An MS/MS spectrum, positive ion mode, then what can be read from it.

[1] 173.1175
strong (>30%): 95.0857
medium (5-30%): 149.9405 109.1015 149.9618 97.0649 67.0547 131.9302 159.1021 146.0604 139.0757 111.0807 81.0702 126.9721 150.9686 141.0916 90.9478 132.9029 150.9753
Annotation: C9H17O3+; most likely C9H16O3 as [M+H]+. No structure assigned. Elutes at 0.2 min.
Assigned peaks: 67.0547 C5H7+ | 81.0702 C6H9+ | 95.0857 C7H11+ | 97.0649 C6H9O+ | 109.1015 C8H13+ | 111.0807 C7H11O+ | 139.0757 C8H11O2+ | 141.0916 C8H13O2+ | 159.1021 C8H15O3+

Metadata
Mass spectrometer: Q Exactive
Study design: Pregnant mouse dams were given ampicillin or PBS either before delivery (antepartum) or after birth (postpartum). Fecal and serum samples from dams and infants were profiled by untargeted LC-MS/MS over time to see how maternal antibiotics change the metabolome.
Run type: blank
Method: C18 positive mode DDA Q Exactive
Title: Maternal Infant Mouse Antibiotics
Tags: antibiotics, milk
Repository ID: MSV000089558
